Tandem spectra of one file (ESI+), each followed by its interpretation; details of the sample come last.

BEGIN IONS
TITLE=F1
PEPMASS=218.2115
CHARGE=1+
57.0708 27 C4H9+
58.0661 26
70.0659 61
71.0864 32 C5H11+
86.0971 198
88.0763 111
102.0918 56
106.0866 72
112.1124 14
132.1253 11
133.1335 7
157.1702 53
200.2008 74 C12H26NO+ loss of H2O
218.2111 999 C12H28NO2+ precursor
END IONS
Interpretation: The ion is C12H28NO2+. Estimated probability 1.00. Elutes at 1.9 min.

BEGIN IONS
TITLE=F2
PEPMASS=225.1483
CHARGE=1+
71.0499 264 C4H7O+
95.0497 59 C6H7O+
99.0444 999 C5H7O2+
107.0859 130 C8H11+
109.0651 74 C7H9O+
109.1015 63 C8H13+
119.0857 65 C9H11+
135.0804 187 C9H11O+ loss of C4H10O2
147.1166 109 C11H15+ loss of C2H6O3
149.0960 677 C10H13O+ loss of C3H8O2
165.1269 59 C11H17O+ loss of C2H4O2
189.1274 72 C13H17O+ loss of 2 H2O
207.1376 164
225.1481 98 C13H21O3+ precursor
END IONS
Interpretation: The ion is C13H21O3+. Estimated probability 1.00. Elutes at 2.0 min.

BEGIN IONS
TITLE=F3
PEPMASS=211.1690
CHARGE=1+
71.0499 473 C4H7O+
79.0548 90 C6H7+
81.0705 148 C6H9+
93.0704 115 C7H9+
95.0860 138 C7H11+
105.0702 425 C8H9+
107.0858 999 C8H11+
119.0857 119
123.1168 91 C9H15+ loss of C4H8O2
133.1011 193 C10H13+ loss of C3H10O2
135.1168 289 C10H15+ loss of C3H8O2
175.1480 398 C13H19+ loss of 2 H2O
193.1219 92
193.1586 278 C13H21O+ loss of H2O
END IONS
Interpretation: C13H23O2+; most likely C13H22O2 as [M+H]+. No structure assigned. Estimated probability 0.91. Elutes at 2.0 min.
Structure candidates for C13H22O2 [M+H]+, most likely first: CC(=O)CCC=C(C)CCC(=O)C(C)C (in silico), p=0.09; C=C1CCC(O)C(C)(C)C1CCC(C)=O, p=0.07; 4-(4-hydroxy-2,6,6-trimethylcyclohexen-1-yl)butan-2-one, CC(=O)CCC1=C(C)CC(O)CC1(C)C, p=0.04; other, p=0.80

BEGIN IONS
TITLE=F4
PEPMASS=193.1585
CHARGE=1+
71.0498 217 C4H7O+
79.0549 140 C6H7+
81.0705 167 C6H9+
93.0703 215 C7H9+
95.0858 157 C7H11+ loss of C6H10O
105.0700 485 C8H9+ loss of C5H12O
107.0859 999 C8H11+ loss of C5H10O
107.9597 200
119.0858 223 C9H11+ loss of C4H10O
133.1012 473 C10H13+ loss of C3H8O
135.0802 143 C9H11O+ loss of C4H10
135.1166 595 C10H15+ loss of C3H6O
175.1480 423 C13H19+ loss of H2O
193.1589 232 C13H21O+ precursor
END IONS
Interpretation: The ion is C13H21O+. Estimated probability 1.00. May be an in-source fragment of F3. Elutes at 2.0 min.

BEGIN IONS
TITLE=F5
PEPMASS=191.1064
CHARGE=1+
81.0704 61 C6H9+
83.0496 66 C5H7O+
105.0702 283 C8H9+ loss of C4H6O2
105.9630 86
109.0650 999 C7H9O+ loss of C5H6O
119.0855 108 C9H11+ loss of C3H4O2
131.0854 114 C10H11+ loss of C2H4O2
133.1011 330 C10H13+ loss of C2H2O2
145.1010 739 C11H13+ loss of CH2O2
147.1166 126 C11H15+ loss of CO2
149.1324 59
173.0958 170 C12H13O+ loss of H2O
173.1320 108
191.1063 613 C12H15O2+ precursor
END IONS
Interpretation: The ion is C12H15O2+. Estimated probability 1.00. Elutes at 2.0 min.

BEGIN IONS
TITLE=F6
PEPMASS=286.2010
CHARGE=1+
71.0500 102 C4H7O+
105.0702 27
119.0857 781 C9H11+
127.0757 127 C7H11O2+
131.0854 56 C10H11+
145.1012 437 C11H13+
159.1171 27
187.1479 999 C14H19+ loss of CH9NO4
205.1584 97 C14H21O+ loss of CH7NO3
215.1430 145 C15H19O+ loss of H9NO3
233.1191 39
233.1534 344 C15H21O2+ loss of 2 H2O + NH3
251.1651 24
286.1995 89 C15H28NO4+ precursor
END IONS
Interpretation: C15H28NO4+; most likely C15H24O4 as [M+NH4]+. No structure assigned. Estimated probability 0.94. Elutes at 2.2 min.

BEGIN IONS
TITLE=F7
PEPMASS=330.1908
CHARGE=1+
99.0808 243 C6H11O+
119.0492 175 C8H7O+
123.1168 225 C9H15+
155.0343 236 C7H7O4+
173.1323 175 C13H17+
189.1266 222
199.1113 215
217.1221 897 C14H17O2+
235.1325 163
245.1173 256 C15H17O3+ loss of CH11NO3
249.1479 813
277.1432 462
295.1539 999 C16H23O5+ loss of H2O + NH3
330.1906 240 C16H28NO6+ precursor
END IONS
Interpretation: C16H28NO6+; most likely C16H24O6 as [M+NH4]+. No structure assigned. Estimated probability 0.95. Elutes at 2.2 min.

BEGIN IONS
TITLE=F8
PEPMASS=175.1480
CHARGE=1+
55.0550 22 C4H7+
69.0705 70 C5H9+
81.0704 357 C6H9+ loss of C7H10
91.0546 58 C7H7+ loss of C6H12
93.0703 63 C7H9+ loss of C6H10
95.0859 151 C7H11+ loss of C6H8
105.0701 253 C8H9+ loss of C5H10
107.0858 118 C8H11+ loss of C5H8
119.0856 361 C9H11+ loss of C4H8
131.0855 24 C10H11+ loss of C3H8
132.0932 20
133.1011 412 C10H13+ loss of C3H6
147.1165 76 C11H15+ loss of C2H4
175.1478 999 C13H19+ precursor
END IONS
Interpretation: The ion is C13H19+. Estimated probability 1.00. Elutes at 2.3 min.
Structure candidates for C13H20O [M+H-H2O]+, most likely first: 2,5,5-trimethyl-1,3,6,7-tetrahydronaphthalen-2-ol, CC1(O)CC=C2C(=CCCC2(C)C)C1, p=0.12; CC1=CC2=CC(O)CC(C)(C)C2CC1 (in silico), p=0.03; other, p=0.85

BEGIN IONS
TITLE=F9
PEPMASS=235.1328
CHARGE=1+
81.0705 277 C6H9+
95.0860 215 C7H11+
105.0703 393 C8H9+
107.0858 323 C8H11+
119.0857 365 C9H11+
145.1010 294 C11H13+ loss of C3H6O3
147.1168 340 C11H15+ loss of C3H4O3
171.1167 296 C13H15+ loss of CH2O2 + H2O
175.1115 291 C12H15O+ loss of C2H4O2
189.1270 386 C13H17O+ loss of CH2O2
199.1117 345 C14H15O+ loss of 2 H2O
207.1377 260 C13H19O2+ loss of CO
217.1223 616 C14H17O2+ loss of H2O
235.1323 999 C14H19O3+ precursor
END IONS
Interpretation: The ion is C14H19O3+. Estimated probability 0.99. Elutes at 2.4 min.

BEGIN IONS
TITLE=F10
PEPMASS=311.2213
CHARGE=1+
71.0499 677 C4H7O+
105.0700 538 C8H9+
107.0859 999 C8H11+
109.1014 360 C8H13+
123.0805 659 C8H11O+
127.1121 753 C8H15O+
133.1014 336 C10H13+
155.1066 520 C9H15O2+
165.1271 350 C11H17O+
175.1480 428 C13H19+
193.1582 674
211.1695 933 C13H23O2+
293.2100 580
311.2198 486 C18H31O4+ precursor
END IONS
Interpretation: The ion is C18H31O4+. Estimated probability 1.00. Elutes at 2.4 min.

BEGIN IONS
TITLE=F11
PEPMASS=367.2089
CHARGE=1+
123.0419 98 C5H8NaO2+
151.0729 83 C7H12NaO2+
165.0885 152 C8H14NaO2+
179.1041 152 C9H16NaO2+
207.0992 223 C10H16NaO3+
223.1302 72 C11H20NaO3+
237.1471 50 C12H22NaO3+
251.1251 103
267.1569 53 C13H24NaO4+
279.1567 61 C14H24NaO4+ loss of C4H8O2
280.1653 52
309.1687 52 C15H26NaO5+ loss of C3H6O
335.1827 606 C17H28NaO5+ loss of CH4O
367.2100 999 C18H32NaO6+ precursor
END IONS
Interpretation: C18H32NaO6+; most likely C18H32O6 as [M+Na]+. No structure assigned. Estimated probability 0.94. Elutes at 2.4 min.

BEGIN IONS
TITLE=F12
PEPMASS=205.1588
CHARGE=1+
95.0862 118 C7H11+
105.0706 75 C8H9+
107.0861 124 C8H11+ loss of C6H10O
109.1016 68 C8H13+ loss of C6H8O
119.0860 105 C9H11+ loss of C5H10O
121.0651 188 C8H9O+ loss of C6H12
121.1015 96 C9H13+ loss of C5H8O
145.1013 142 C11H13+ loss of C3H8O
147.1170 70 C11H15+ loss of C3H6O
159.1170 100 C12H15+ loss of C2H6O
161.1326 90 C12H17+ loss of C2H4O
163.1120 180 C11H15O+ loss of C3H6
187.1482 147 C14H19+ loss of H2O
205.1590 999 C14H21O+ precursor
END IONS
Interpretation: The ion is C14H21O+. Estimated probability 1.00. Elutes at 2.5 min.

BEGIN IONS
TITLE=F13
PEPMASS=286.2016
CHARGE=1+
81.0707 140
95.0861 171 C7H11+
105.0705 161 C8H9+
107.0860 231 C8H11+
121.0652 199 C8H9O+
123.0806 173 C8H11O+
123.1173 225
145.1015 275 C11H13+
159.1171 387 C12H15+
177.1640 187 C13H21+
187.1483 411 C14H19+ loss of CH9NO4
205.1590 999 C14H21O+ loss of CH7NO3
233.1539 277 C15H21O2+ loss of 2 H2O + NH3
251.1644 380 C15H23O3+ loss of H2O + NH3
END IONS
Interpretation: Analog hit: 3a,8-dihydroxy-3,5a,9-trimethyl-3a,4,5,5a,6,7,8,9b-octahydronaphtho[1,2-b]furan-2(3H)-one | CC1=C2C3OC(=O)C(C)C3(O)CCC2(C)CCC1O | [M+NH4]+ | delta +2.0157 | +H2. Likely C15H24O4, observed as [M+NH4]+. Treat the relationship as a lead only. Elutes at 2.5 min.

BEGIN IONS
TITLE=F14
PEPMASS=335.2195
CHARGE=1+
85.0657 7 C5H9O+
177.0889 6 C9H14NaO2+
235.1304 5 C12H20NaO3+
277.1780 119 C15H26NaO3+ loss of C3H6O
317.2096 72 C18H30NaO3+ loss of H2O
335.2193 999 C18H32NaO4+ precursor
END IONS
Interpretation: The ion is C18H32NaO4+. Estimated probability 0.92. Elutes at 2.5 min.
Structure candidates for C18H32O4 [M+Na]+, most likely first: CC(C)=CCCC(C)(O)C1CCC(C)(C2COC(C)(C)O2)O1, p=0.12; other, p=0.88

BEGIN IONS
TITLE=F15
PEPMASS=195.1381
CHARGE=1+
85.0654 134 C5H9O+
91.0549 115 C7H7+
93.0705 839 C7H9+
95.0498 129 C6H7O+
95.0861 845 C7H11+
107.0860 237 C8H11+ loss of C4H8O2
119.0859 999 C9H11+ loss of C3H8O2
131.0856 164 C10H11+ loss of C2H8O2
133.1015 126 C10H13+ loss of C2H6O2
135.1170 320 C10H15+ loss of C2H4O2
137.0962 949 C9H13O+ loss of C3H6O
159.1169 707 C12H15+ loss of 2 H2O
163.0390 944
177.1276 232 C12H17O+ loss of H2O
END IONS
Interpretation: The ion is C12H19O2+. Estimated probability 1.00. Elutes at 2.6 min.

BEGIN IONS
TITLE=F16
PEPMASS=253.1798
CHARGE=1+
105.0703 271 C8H9+
107.0859 83 C8H11+
109.0651 98 C7H9O+
119.0858 144 C9H11+
131.0857 114 C10H11+
133.1013 148 C10H13+
173.1327 135 C13H17+ loss of C2H8O3
175.1125 83 C12H15O+ loss of C3H10O2
175.1482 326 C13H19+ loss of C2H6O3
191.1431 999 C13H19O+ loss of C2H6O2
193.1590 101 C13H21O+ loss of C2H4O2
217.1588 202 C15H21O+ loss of 2 H2O
235.1692 274 C15H23O2+ loss of H2O
253.1801 130 C15H25O3+ precursor
END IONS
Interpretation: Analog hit: 5-hydroxyculmorin | CC1(C)C(O)CCC2(C)C3C(O)CC2(C)C(O)C31 | [M+H-H2O]+ | delta +15.9949 | +O. That gives C15H25O3+. The link is tentative. Elutes at 2.7 min.

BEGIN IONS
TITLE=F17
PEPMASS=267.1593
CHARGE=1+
71.0500 218 C4H7O+
99.0446 168 C5H7O2+
119.0861 158 C9H11+
121.1015 261 C9H13+
123.1171 242 C9H15+
137.0963 222 C9H13O+
147.0807 248 C10H11O+
149.0961 167 C10H13O+
171.1169 162 C13H15+ loss of C2H8O4
189.1275 500 C13H17O+ loss of C2H6O3
207.1382 999 C13H19O2+ loss of C2H4O2
231.1378 161 C15H19O2+ loss of 2 H2O
249.1487 669 C15H21O3+ loss of H2O
267.1580 453 C15H23O4+ precursor
END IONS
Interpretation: The ion is C15H23O4+. Estimated probability 1.00. Elutes at 2.8 min.

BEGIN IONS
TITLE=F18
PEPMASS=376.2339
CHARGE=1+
55.0550 59 C4H7+
59.0500 153 C3H7O+
67.0552 160 C5H7+
71.0498 44 C4H7O+
79.0550 208 C6H7+
81.0706 159 C6H9+
83.0499 163 C5H7O+
91.0551 145 C7H7+
93.0704 135 C7H9+
95.0498 999 C6H7O+
99.0446 196 C5H7O2+
105.0704 145 C8H9+
107.0864 49 C8H11+
109.0654 210 C7H9O+
END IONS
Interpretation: C18H34NO7+; most likely C18H30O7 as [M+NH4]+. No structure assigned. Estimated probability 0.91. Elutes at 2.8 min.

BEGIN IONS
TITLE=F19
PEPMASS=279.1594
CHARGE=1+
93.0706 174 C7H9+
121.0652 460 C8H9O+
135.0442 412 C8H7O2+
147.1169 577 C11H15+
153.0547 269 C8H9O3+
173.1328 298 C13H17+
175.1118 307 C12H15O+
177.1273 186 C12H17O+
191.1431 325 C13H19O+ loss of C3H4O3
201.1278 215 C14H17O+ loss of C2H6O3
219.1382 999 C14H19O2+ loss of C2H4O2
247.1329 999 C15H19O3+ loss of CH4O
265.1436 624 C15H21O4+ loss of CH2
279.1590 554 C16H23O4+ precursor
END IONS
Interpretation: The ion is C16H23O4+. Estimated probability 1.00. Elutes at 2.8 min.

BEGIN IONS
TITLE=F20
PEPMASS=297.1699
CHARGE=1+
95.0861 318 C7H11+
121.0653 421 C8H9O+
145.1016 276 C11H13+
147.1169 400 C11H15+
159.1168 405 C12H15+
173.1325 372 C13H17+
177.1276 398 C12H17O+
201.1278 535 C14H17O+ loss of C2H8O4
205.1223 418 C13H17O2+ loss of C3H8O3
219.1381 865 C14H19O2+ loss of C2H6O3
229.1221 506 C15H17O2+ loss of CH8O3
247.1331 999 C15H19O3+ loss of CH6O2
265.1436 874 C15H21O4+ loss of CH4O
297.1690 316 C16H25O5+ precursor
END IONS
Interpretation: C16H25O5+; most likely C16H24O5 as [M+H]+. No structure assigned. Estimated probability 0.87. Elutes at 2.8 min.
Structure candidates for C16H24O5 [M+H]+, most likely first: COC(=O)C1=CC(O)C23OOC1CC2(C)CCC3C(C)C, p=0.10; other, p=0.90

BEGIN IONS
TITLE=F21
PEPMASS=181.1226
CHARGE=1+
79.0550 18 C6H7+
81.0707 27 C6H9+
84.9603 41
93.0705 52 C7H9+ loss of C4H8O2
95.0861 73 C7H11+ loss of C4H6O2
107.0860 128 C8H11+ loss of C3H6O2
121.1014 76 C9H13+ loss of C2H4O2
123.0807 21 C8H11O+ loss of C3H6O
125.0601 20 C7H9O2+ loss of C4H8
135.1170 242 C10H15+ loss of CH2O2
139.0755 48 C8H11O2+ loss of C3H6
145.1013 61 C11H13+ loss of 2 H2O
163.1118 181 C11H15O+ loss of H2O
181.1223 999 C11H17O2+ precursor
END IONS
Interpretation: Putatively Dihydroactinidiolide (C11H16O2, [M+H]+): C1CC(C)(C)C2=CC(=O)OC2(C)C1. Elutes at 2.8 min.

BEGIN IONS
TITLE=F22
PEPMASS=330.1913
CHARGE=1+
69.0707 184 C5H9+
109.1018 166 C8H13+
161.1321 178 C12H17+
171.1169 169 C13H15+
189.1275 350 C13H17O+
217.1224 600 C14H17O2+
235.1331 353 C14H19O3+ loss of C2H9NO3
245.1173 211 C15H17O3+ loss of CH11NO3
249.1485 234 C15H21O3+ loss of CH7NO3
263.1277 603 C15H19O4+ loss of CH9NO2
277.1438 180 C16H21O4+ loss of 2 H2O + NH3
281.1386 143 C15H21O5+ loss of CH7NO
295.1542 999 C16H23O5+ loss of H2O + NH3
313.1647 914 C16H25O6+ loss of NH3
END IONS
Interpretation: C16H28NO6+; most likely C16H24O6 as [M+NH4]+. No structure assigned. Estimated probability 0.99. Elutes at 2.8 min.

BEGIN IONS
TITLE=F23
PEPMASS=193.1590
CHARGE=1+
69.0708 70 C5H9+
79.0550 56 C6H7+
81.0707 95 C6H9+
91.0547 88 C7H7+
93.0705 829 C7H9+
95.0862 93 C7H11+ loss of C6H10O
105.0703 99 C8H9+ loss of C5H12O
107.0860 687 C8H11+ loss of C5H10O
109.1017 70 C8H13+ loss of C5H8O
119.0859 208 C9H11+ loss of C4H10O
133.1013 180 C10H13+ loss of C3H8O
135.1171 999 C10H15+ loss of C3H6O
175.1483 159 C13H19+ loss of H2O
193.1581 49 C13H21O+ precursor
END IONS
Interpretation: C13H21O+; most likely C13H20O as [M+H]+. No structure assigned. Estimated probability 0.77. Elutes at 2.8 min.
Structure candidates for C13H20O [M+H]+, most likely first: Ionone, CC(=O)C=CC1C(C)=CCCC1(C)C, p=0.09; 1-(3-methyl-6-prop-1-en-2-ylcyclohex-2-en-1-yl)propan-2-one, C=C(C)C1CCC(C)=CC1CC(C)=O, p=0.05; pseudoionone, CC(=O)C=CC=C(C)CCC=C(C)C, p=0.04; other, p=0.82

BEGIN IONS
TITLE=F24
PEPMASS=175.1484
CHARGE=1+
55.0551 27
67.0551 54 C5H7+
69.0707 101 C5H9+
81.0706 211 C6H9+ loss of C7H10
91.0548 82 C7H7+ loss of C6H12
93.0704 121 C7H9+ loss of C6H10
95.0862 266 C7H11+ loss of C6H8
105.0704 385 C8H9+ loss of C5H10
107.0859 114 C8H11+ loss of C5H8
119.0859 934 C9H11+ loss of C4H8
133.1013 579 C10H13+ loss of C3H6
147.1172 149 C11H15+ loss of C2H4
157.1018 27
175.1484 999 C13H19+ precursor
END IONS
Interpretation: The ion is C13H19+. Estimated probability 1.00. Elutes at 2.8 min.

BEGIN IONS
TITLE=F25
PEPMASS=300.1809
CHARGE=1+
57.0709 138 C4H9+
69.0707 194 C5H9+
93.0706 287 C7H9+
105.0704 217 C8H9+
119.0856 155 C9H11+
131.0858 204 C10H11+
149.0597 165 C9H9O2+
163.0756 196 C10H11O2+
173.1327 594 C13H17+
201.1275 342 C14H17O+ loss of CH9NO4
219.1381 853 C14H19O2+ loss of CH7NO3
229.1227 204 C15H17O2+ loss of H9NO3
247.1329 999 C15H19O3+ loss of 2 H2O + NH3
265.1441 337 C15H21O4+ loss of H2O + NH3
END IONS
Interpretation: C15H26NO5+; most likely C15H22O5 as [M+NH4]+. No structure assigned. Estimated probability 0.97. Elutes at 2.8 min.

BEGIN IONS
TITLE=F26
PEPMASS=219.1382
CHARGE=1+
81.0704 161 C6H9+
91.0547 198 C7H7+
105.0702 388 C8H9+
119.0858 314 C9H11+
131.0856 641 C10H11+ loss of C4H8O2
133.1012 242 C10H13+ loss of C4H6O2
145.1010 190 C11H13+ loss of C3H6O2
149.0596 222 C9H9O2+ loss of C5H10
159.1168 226 C12H15+ loss of C2H4O2
163.0754 243 C10H11O2+ loss of C4H8
173.1325 999 C13H17+ loss of CH2O2
177.0907 142 C11H13O2+ loss of C3H6
201.1272 319 C14H17O+ loss of H2O
219.1378 819 C14H19O2+ precursor
END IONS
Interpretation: The ion is C14H19O2+. Estimated probability 1.00. May be an in-source fragment of F25. Elutes at 2.8 min.

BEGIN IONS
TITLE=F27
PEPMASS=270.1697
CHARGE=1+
95.0859 50 C7H11+
109.1014 936 C8H13+
119.0856 132 C9H11+
133.1011 117 C10H13+
147.1167 295 C11H15+
161.1323 229 C12H17+
165.0911 59 C10H13O2+
175.1115 363 C12H15O+ loss of C2H9NO3
189.1272 218 C13H17O+ loss of CH7NO3
191.1430 61 C13H19O+ loss of CH5NO3
193.1221 999 C12H17O2+ loss of C2H7NO2
207.1377 702 C13H19O2+ loss of CH5NO2
235.1325 558
253.1434 70 C14H21O4+ loss of NH3
END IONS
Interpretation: C14H24NO4+; most likely C14H20O4 as [M+NH4]+. No structure assigned. Estimated probability 0.99. Elutes at 2.9 min.
Structure candidates for C14H20O4 [M+NH4]+, most likely first: CC1CCC2CC(=O)OC3OC4(C)CCC1C23O4, p=0.15; CC1CCC2CC(=O)OC2C2(C)C(=O)CCC12O, p=0.09; 2-[3-(carboxymethyl)-1-adamantyl]acetic acid, O=C(O)CC12CC3CC(C1)CC(CC(=O)O)(C3)C2, p=0.08; other, p=0.68

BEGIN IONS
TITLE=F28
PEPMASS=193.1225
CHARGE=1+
67.0550 51 C5H7+
93.0704 84 C7H9+
95.0860 112 C7H11+ loss of C5H6O2
105.0702 122 C8H9+ loss of C4H8O2
107.0860 108 C8H11+ loss of C4H6O2
107.9600 52
109.1015 999 C8H13+ loss of C4H4O2
119.0858 123 C9H11+ loss of C3H6O2
133.1013 168 C10H13+ loss of C2H4O2
135.0805 66 C9H11O+ loss of C3H6O
135.1169 92 C10H15+ loss of C2H2O2
147.1168 260 C11H15+ loss of CH2O2
175.1119 141 C12H15O+ loss of H2O
193.1222 71 C12H17O2+ precursor
END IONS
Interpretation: The ion is C12H17O2+. Estimated probability 1.00. Possibly an in-source product of F27. Elutes at 2.9 min.

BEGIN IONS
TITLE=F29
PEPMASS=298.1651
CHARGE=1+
71.0500 78 C4H7O+
107.0860 67 C8H11+
111.0446 32
123.1172 37
125.0964 74 C8H13O+
135.0806 23
147.0805 238 C10H11O+
175.0753 25
189.1274 56 C13H17O+
217.1224 275 C14H17O2+ loss of CH7NO3
235.1328 999 C14H19O3+ loss of CH5NO2
263.1278 162 C15H19O4+ loss of H2O + NH3
281.1384 185 C15H21O5+ loss of NH3
298.1648 24 C15H24NO5+ precursor
END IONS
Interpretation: C15H24NO5+; most likely C15H20O5 as [M+NH4]+. No structure assigned. Estimated probability 0.99. Elutes at 2.9 min.

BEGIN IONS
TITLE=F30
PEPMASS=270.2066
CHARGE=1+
69.0708 71
71.0500 48
83.0863 122 C6H11+
119.0859 223 C9H11+
121.1015 51 C9H13+
129.0913 77 C7H13O2+
133.1014 71 C10H13+
145.1013 227 C11H13+
147.1171 56 C11H15+
157.1017 54 C12H13+
189.1640 418 C14H21+ loss of CH7NO3
199.1485 59 C15H19+ loss of H9NO3
217.1589 999 C15H21O+ loss of 2 H2O + NH3
235.1695 219 C15H23O2+ loss of H2O + NH3
END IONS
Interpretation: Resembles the [M+NH4]+ spectrum of a known compound (C=CC(C)(O)CCC=C(C)C1CC=C(C)C(=O)O1, m/z 268.1907); the precursor differs by +H2. Likely C15H24O3, observed as [M+NH4]+. The formula is firmer than the structure. Elutes at 2.9 min.

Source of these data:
Source: Croton thorelii
Instrument: Q Exactive
Method: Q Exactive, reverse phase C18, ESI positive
Material: leaves
Extract: ethyl acetate (100%)
Project: sdiv ecometabolomics toydataset
